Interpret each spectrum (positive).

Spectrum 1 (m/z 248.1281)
[(81.034,128) C5H5O+; (86.097,82) C5H12N+; (98.097,79) C6H12N+; (109.029,56) C6H5O2+; (111.045,50) C6H7O2+; (117.071,66) C9H9+; (120.081,92) C8H10N+; (121.066,44) C8H9O+; (121.085,51); (122.061,58) C7H8NO+; (136.076,55) C8H10NO+; (145.065,171) C10H9O+; (156.082,55) C11H10N+ loss of C3H8O3; (160.075,50); (160.113,115) C11H14N+ loss of C3H4O3; (164.072,45) C9H10NO2+ loss of C5H8O; (176.055,47); (178.087,118) C10H12NO2+ loss of C4H6O; (178.123,122) C11H16NO+ loss of C3H2O2; (185.060,123) C12H9O2+ loss of C2H9NO; (188.071,50) C11H10NO2+ loss of C3H8O; (188.109,59) C12H14NO+ loss of C2H4O2; (189.055,116) C11H9O3+ loss of C3H9N; (202.087,999) C12H12NO2+ loss of C2H6O; (202.120,132); (203.090,49); (206.119,80) C12H16NO2+ loss of C2H2O; (207.065,59); (220.097,158) C12H14NO3+ loss of C2H4; (220.134,182) C13H18NO2+ loss of CO; (224.928,166); (230.046,50); (230.082,159); (230.118,82) C14H16NO2+ loss of H2O; (230.140,503); (248.129,394) C14H18NO3+ precursor]
Result: The ion is C14H18NO3+. Confidence 1.00. RT = 629 s

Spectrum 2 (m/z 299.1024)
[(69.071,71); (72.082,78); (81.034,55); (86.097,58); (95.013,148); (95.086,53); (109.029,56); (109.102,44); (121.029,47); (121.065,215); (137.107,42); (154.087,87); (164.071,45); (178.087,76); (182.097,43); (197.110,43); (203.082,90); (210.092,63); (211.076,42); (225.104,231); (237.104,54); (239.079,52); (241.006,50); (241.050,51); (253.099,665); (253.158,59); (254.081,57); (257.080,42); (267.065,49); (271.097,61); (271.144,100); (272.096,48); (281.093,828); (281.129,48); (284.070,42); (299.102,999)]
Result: Unknown. RT = 630 s

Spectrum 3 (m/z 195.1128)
[(70.066,130) C4H8N+; (81.034,5) C5H5O+; (81.071,8) C6H9+; (83.050,10) C5H7O+; (89.060,13); (93.070,8) C7H9+; (98.061,25) C5H8NO+ loss of C5H7NO; (108.045,14) C6H6NO+ loss of C4H9NO; (109.959,5); (113.964,34); (125.071,9) C6H9N2O+ loss of C4H6O; (131.975,9); (135.092,42) C8H11N2+ loss of C2H4O2; (135.117,10); (136.076,9) C8H10NO+ loss of C2H5NO; (140.071,8) C7H10NO2+ loss of C3H5N; (145.029,7); (147.092,16) C9H11N2+ loss of CH4O2; (149.096,10); (149.108,34) C9H13N2+ loss of CH2O2; (149.133,5); (150.091,9) C9H12NO+ loss of CH3NO; (153.055,12); (159.092,12) C10H11N2+ loss of 2 H2O; (165.103,6) C9H13N2O+ loss of CH2O; (177.055,27); (177.103,120) C10H13N2O+ loss of H2O; (178.049,8); (178.087,25) C10H12NO2+ loss of NH3; (195.113,999) C10H15N2O2+ precursor]
Result: The ion is C10H15N2O2+. Confidence 0.99. RT = 630 s.
Ranked candidates for C10H14N2O2 [M+H]+: O=C1C2CCCN2C(=O)C2CCCN12: 0.29; Laccarin, CC(O)=C1C(O)=NC2C1=NCCC2C: 0.06; none of these: 0.65

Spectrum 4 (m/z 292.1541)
[(81.034,49) C5H5O+; (93.070,35) C7H9+; (97.029,239) C5H5O2+; (105.070,30) C8H9+; (109.065,34) C7H9O+; (109.089,335); (110.097,146) C7H12N+; (124.040,38) C6H6NO2+; (136.076,229) C8H10NO+; (137.060,89) C8H9O2+; (158.061,111) C10H8NO+; (163.076,107) C10H11O2+; (165.055,597) C9H9O3+; (186.055,149); (186.093,39) C12H12NO+; (188.108,41) C12H14NO+; (190.087,152) C11H12NO2+; (191.094,72) C11H13NO2+•; (202.087,97) C12H12NO2+ loss of C4H10O2; (204.103,45) C12H14NO2+ loss of C4H8O2; (207.114,47); (214.087,246) C13H12NO2+ loss of C3H10O2; (228.103,39) C14H14NO2+ loss of C2H8O2; (228.140,60) C15H18NO+ loss of CH2O2 + H2O; (232.098,53) C13H14NO3+ loss of C3H8O; (238.087,49); (246.085,38); (246.114,106) C14H16NO3+ loss of C2H6O; (246.149,50) C15H20NO2+ loss of CH2O2; (250.108,45) C13H16NO4+ loss of C3H6; (256.098,151); (256.134,197) C16H18NO2+ loss of 2 H2O; (274.080,59); (274.109,112); (274.145,472) C16H20NO3+ loss of H2O; (292.156,999) C16H22NO4+ precursor]
Result: The ion is C16H22NO4+. Confidence 0.91. RT = 631 s

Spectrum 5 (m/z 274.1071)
[(81.034,175) C5H5O+; (132.081,39); (158.061,532) C10H8NO+; (164.108,47); (171.081,42) C12H11O+; (172.076,93) C11H10NO+; (186.056,694) C11H8NO2+ loss of C4H8O2; (186.092,111) C12H12NO+ loss of C3H4O3; (196.077,130) C13H10NO+ loss of C2H6O3; (210.092,124) C14H12NO+ loss of CH2O2 + H2O; (214.087,190) C13H12NO2+ loss of C2H4O2; (228.103,329) C14H14NO2+ loss of CH2O2; (232.097,39); (238.087,410) C15H12NO2+ loss of 2 H2O; (246.113,36); (256.097,999) C15H14NO3+ loss of H2O; (257.104,51); (274.108,880) C15H16NO4+ precursor]
Result: The ion is C15H16NO4+. Confidence 1.00. RT = 631 s

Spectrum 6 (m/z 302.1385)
[(81.034,215) C5H5O+; (86.097,162) C5H12N+; (95.050,30); (128.107,33); (149.021,49); (171.081,107) C12H11O+; (176.071,51) C10H10NO2+; (176.108,36); (178.086,47) C10H12NO2+; (188.107,44) C12H14NO+; (194.082,136) C10H12NO3+; (204.066,141) C11H10NO3+ loss of C6H10O; (215.119,196); (216.126,185); (217.134,34); (222.077,999) C11H12NO4+ loss of C6H8; (223.080,54); (228.103,145) C14H14NO2+ loss of C3H6O2; (238.180,54); (243.003,40); (243.149,52); (256.100,82); (256.130,88); (260.129,49) C15H18NO3+ loss of C2H2O; (274.144,57) C16H20NO3+ loss of CO; (284.093,166); (284.129,55) C17H18NO3+ loss of H2O; (285.160,77); (302.140,194) C17H20NO4+ precursor]
Result: The ion is C17H20NO4+. Confidence 0.99. RT = 633 s

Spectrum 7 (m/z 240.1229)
[(69.071,76) C5H9+; (73.065,15); (81.034,33) C5H5O+; (86.097,16); (97.065,18); (126.056,455) C6H8NO2+; (137.097,38) C9H13O+; (140.035,19) C6H6NO3+; (152.070,16); (162.092,23) C10H12NO+ loss of C2H6O3; (164.071,22) C9H10NO2+ loss of C3H8O2; (166.050,20) C8H8NO3+ loss of C4H10O; (176.071,16); (188.065,39); (194.080,15); (194.118,347) C11H16NO2+ loss of CH2O2; (197.071,32); (212.128,15); (222.113,405) C12H16NO3+ loss of H2O; (223.111,29); (240.124,999) C12H18NO4+ precursor]
Result: The ion is C12H18NO4+. Confidence 1.00. RT = 635 s

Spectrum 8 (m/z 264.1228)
[(69.070,82) C5H9+; (70.066,368) C4H8N+; (71.070,100); (81.034,64) C5H5O+; (95.049,76) C6H7O+; (109.028,81) C6H5O2+; (119.050,94) C8H7O+; (147.044,75) C9H7O2+; (176.071,127) C10H10NO2+ loss of C4H8O2; (176.106,105); (182.902,92); (190.087,160) C11H12NO2+ loss of C3H6O2; (191.070,71) C11H11O3+ loss of C3H7NO; (193.843,61); (194.117,86); (202.778,65); (204.067,198) C11H10NO3+ loss of C3H8O; (204.103,134) C12H14NO2+ loss of C2H4O2; (206.821,56); (218.082,318) C12H12NO3+ loss of C2H6O; (218.119,215) C13H16NO2+ loss of CH2O2; (222.112,133); (222.962,150); (236.133,60); (237.092,60); (240.200,57); (246.081,263); (246.113,353) C14H16NO3+ loss of H2O; (246.150,70); (264.124,999) C14H18NO4+ precursor]
Result: The ion is C14H18NO4+. Confidence 0.99. RT = 635 s.
Ranked candidates: CC(C)(C)OC(=O)NC(Cc1ccc(O)cc1)C(=O)O as [M+H-H2O]+: 0.08; O=C(O)C1CCCN1C(=O)C(O)Cc1ccccc1 as [M+H]+: 0.03; none of these: 0.89

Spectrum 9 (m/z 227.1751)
[(70.066,136) C4H8N+; (81.034,199) C5H5O+; (84.045,31); (86.097,999) C5H12N+; (114.092,82) C6H12NO+; (116.071,62) C5H10NO2+; (143.086,32); (154.160,196) C10H20N+ loss of C2H3NO2; (163.020,36); (163.941,45); (167.070,46); (171.081,267); (181.096,87); (181.143,230); (182.097,45); (182.117,33); (182.155,250) C11H20NO+ loss of CH3NO; (185.093,39); (187.019,40); (199.074,82); (199.087,163); (199.181,241) C11H23N2O+ loss of CO; (200.108,33); (205.029,75); (209.072,61); (209.093,124); (209.130,52); (227.176,621) C12H23N2O2+ precursor]
Result: Likely formula C12H22N2O2 ([M+H]+, ion C12H23N2O2+). Confidence 0.94. RT = 636 s

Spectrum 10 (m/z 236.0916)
[(72.082,242) C4H10N+; (81.034,36); (91.055,114) C7H7+; (118.087,153); (176.071,36); (176.108,44); (177.103,38); (190.087,999) C11H12NO2+ loss of CH2O2; (190.121,129); (190.159,30); (191.090,31); (194.082,43) C10H12NO3+ loss of C2H2O; (194.119,32); (194.966,30); (195.115,131); (204.074,34); (208.014,38); (208.098,49) C11H14NO3+ loss of CO; (218.053,39); (218.082,170) C12H12NO3+ loss of H2O; (218.118,90); (236.093,752) C12H14NO4+ precursor]
Result: Likely formula C12H13NO4 ([M+H]+, ion C12H14NO4+). Confidence 0.71. RT = 637 s

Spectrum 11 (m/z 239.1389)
[(89.060,44); (126.056,35); (165.139,51) C10H17N2+ loss of C2H2O3; (166.111,83); (194.118,92) C11H16NO2+ loss of CH3NO; (195.115,43) C10H15N2O2+ loss of C2H4O; (195.150,974) C11H19N2O+ loss of CO2; (211.181,38); (221.130,129) C12H17N2O2+ loss of H2O; (222.113,55) C12H16NO3+ loss of NH3; (239.140,999) C12H19N2O3+ precursor]
Result: The ion is C12H19N2O3+. Confidence 0.99. RT = 640 s

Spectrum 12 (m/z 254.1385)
[(81.034,75) C5H5O+; (88.077,76) C4H10NO+; (108.045,29) C6H6NO+; (135.092,35); (140.035,72) C6H6NO3+; (149.060,22) C9H9O2+; (159.092,24); (164.071,26) C9H10NO2+ loss of C4H10O2; (165.103,26); (166.087,37) C9H12NO2+ loss of C4H8O2; (167.071,30) C9H11O3+ loss of C4H9NO; (168.102,551) C9H14NO2+ loss of C4H6O2; (170.096,42) C12H12N+ loss of CH8O4; (176.107,24) C11H14NO+ loss of C2H6O3; (177.103,241); (182.097,50) C13H12N+ loss of H8O4; (188.071,76) C11H10NO2+ loss of C2H10O2; (190.086,34) C11H12NO2+ loss of C2H8O2; (194.118,23) C11H16NO2+ loss of C2H4O2; (195.113,151); (198.092,29); (206.081,48); (208.096,35); (208.134,47) C12H18NO2+ loss of CH2O2; (210.091,26); (213.124,25); (218.081,33); (218.118,30) C13H16NO2+ loss of 2 H2O; (226.086,24); (227.071,37); (227.119,72); (236.094,23); (236.129,334) C13H18NO3+ loss of H2O; (237.124,196); (249.092,32); (254.139,999) C13H20NO4+ precursor]
Result: The ion is C13H20NO4+. Confidence 0.91. RT = 640 s

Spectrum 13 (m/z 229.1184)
[(60.045,43) C2H6NO+; (61.029,53) C2H5O2+; (70.066,242) C4H8N+; (81.034,56) C5H5O+; (86.061,45) C4H8NO+; (86.097,60) C5H12N+; (98.061,65) C5H8NO+; (116.071,34); (122.084,38); (123.092,41) C7H11N2+; (127.039,41) C6H7O3+; (135.092,66) C8H11N2+ loss of C2H6O4; (139.087,101) C7H11N2O+ loss of C3H6O3; (147.044,40) C9H7O2+ loss of CH10N2O2; (147.092,72) C9H11N2+ loss of CH6O4; (149.072,103) C8H9N2O+ loss of C2H8O3; (151.087,999) C8H11N2O+ loss of C2H6O3; (152.091,31); (155.034,58) C7H7O4+ loss of C3H10N2; (156.102,37); (157.105,56); (165.103,113) C9H13N2O+ loss of CH2O2 + H2O; (175.088,97) C10H11N2O+ loss of 3 H2O; (181.098,122) C9H13N2O2+ loss of CH4O2; (182.081,43) C9H12NO3+ loss of CH5NO; (183.081,111); (183.114,67) C9H15N2O2+ loss of CH2O2; (187.076,36); (193.098,731) C10H13N2O2+ loss of 2 H2O; (194.082,87) C10H12NO3+ loss of H2O + NH3; (201.055,40); (201.091,39); (211.075,37); (211.111,294); (212.092,62) C10H14NO4+ loss of NH3; (229.119,388) C10H17N2O4+ precursor]
Result: Likely formula C10H16N2O4 ([M+H]+, ion C10H17N2O4+). Likely class: Diazines. Confidence 0.98. RT = 641 s

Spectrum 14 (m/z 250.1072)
[(188.108,41) C12H14NO+ loss of CH2O3; (204.103,158) C12H14NO2+ loss of CH2O2; (232.098,999) C13H14NO3+ loss of H2O; (233.102,50); (250.108,256) C13H16NO4+ precursor]
Result: The ion is C13H16NO4+. Confidence 1.00. RT = 641 s

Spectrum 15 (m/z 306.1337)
[(69.071,69) C5H9+; (81.034,72) C5H5O+; (83.050,50) C5H7O+; (86.097,115) C5H12N+; (95.050,82) C6H7O+; (95.086,47) C7H11+; (105.071,58) C8H9+; (109.029,77) C6H5O2+; (109.065,65) C7H9O+; (119.050,798) C8H7O+; (120.053,44); (120.081,61) C8H10N+; (121.065,124) C8H9O+; (130.086,71) C6H12NO2+; (134.061,76) C8H8NO+; (135.044,204) C8H7O2+; (147.045,999) C9H7O2+; (148.049,47); (149.060,256) C9H9O2+; (164.071,91) C9H10NO2+; (164.108,187) C10H14NO+; (165.055,53) C9H9O3+; (172.113,63) C12H14N+; (176.071,239) C10H10NO2+; (177.092,113) C11H13O2+; (192.067,90) C10H10NO3+; (204.138,44) C13H18NO+; (220.940,76); (232.134,375) C14H18NO2+ loss of C2H2O3; (243.092,47); (260.099,51); (260.129,408) C15H18NO3+ loss of CH2O2; (261.130,44); (288.089,58); (288.124,119) C16H18NO4+ loss of H2O; (288.160,75)]
Result: The ion is C16H20NO5+. Confidence 1.00. RT = 643 s

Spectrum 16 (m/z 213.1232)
[(61.029,21) C2H5O2+; (72.082,20) C4H10N+; (86.097,17); (123.092,18); (135.092,235) C8H11N2+ loss of C2H6O3; (147.092,21) C9H11N2+ loss of CH6O3; (149.108,85) C9H13N2+ loss of CH2O2 + H2O; (151.087,32) C8H11N2O+ loss of C2H6O2; (165.103,32) C9H13N2O+ loss of CH4O2; (177.103,469) C10H13N2O+ loss of 2 H2O; (195.067,31); (195.113,393) C10H15N2O2+ loss of H2O; (213.124,999) C10H17N2O3+ precursor]
Result: Likely formula C10H16N2O3 ([M+H]+, ion C10H17N2O3+). Likely class: Diazines. Confidence 0.99. RT = 644 s.
Ranked candidates for C10H16N2O3 [M+H]+: Cc1cnc(C)c(CC(O)C(O)CO)n1 (in silico): 0.08; 4-(5,6-dimethylpyrazin-2-yl)butane-1,2,3-triol, Cc1ncc(CC(O)C(O)CO)nc1C: 0.07; Cc1cnc(CC(O)C(O)CO)c(C)n1 (in silico): 0.04; none of these: 0.81

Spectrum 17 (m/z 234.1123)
[(86.097,139) C5H12N+; (95.014,67) C5H3O2+; (105.071,211) C8H9+; (109.029,999) C6H5O2+; (153.019,617); (188.072,31); (193.050,118); (216.102,42) C13H14NO2+ loss of H2O; (216.124,38); (216.160,34); (217.051,68); (234.113,200) C13H16NO3+ precursor]
Result: The ion is C13H16NO3+. Confidence 0.98. RT = 644 s

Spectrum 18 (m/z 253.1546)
[(81.034,225) C5H5O+; (81.070,84) C6H9+; (84.045,99) C4H6NO+; (86.097,119) C5H12N+; (88.076,100) C4H10NO+; (94.066,195) C6H8N+; (95.086,75) C7H11+; (112.076,88) C6H10NO+; (113.060,76) C6H9O2+; (121.101,86) C9H13+; (125.060,109) C7H9O2+; (140.035,177) C6H6NO3+; (163.075,70) C10H11O2+ loss of C3H10N2O; (165.103,234) C9H13N2O+ loss of C4H8O2; (166.087,87) C9H12NO2+ loss of C4H9NO; (167.083,93) C8H11N2O2+ loss of C5H10O; (168.103,993) C9H14NO2+ loss of C4H7NO; (176.107,94) C11H14NO+ loss of C2H7NO2; (181.097,116) C9H13N2O2+ loss of C4H8O; (181.135,71) C10H17N2O+ loss of C3H4O2; (188.072,243); (193.099,187) C10H13N2O2+ loss of C3H8O; (194.081,93); (194.117,90); (206.081,113); (207.115,72); (207.152,85); (208.096,94); (212.148,91); (218.082,102); (225.091,139); (225.161,75) C12H21N2O2+ loss of CO; (226.087,100); (236.093,94); (236.129,560) C13H18NO3+ loss of NH3; (253.155,999) C13H21N2O3+ precursor]
Result: Ion formula probably C13H21N2O3+. Confidence 0.76. RT = 644 s

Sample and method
Source given for the study: cereal vinegar sediment (food)
Acquired on: Q Exactive HF-X
Sample: material: cereal vinegar sediment; extract: 80% methanol; method: positive mode, HSS T3, Q Exactive HF-X
Title: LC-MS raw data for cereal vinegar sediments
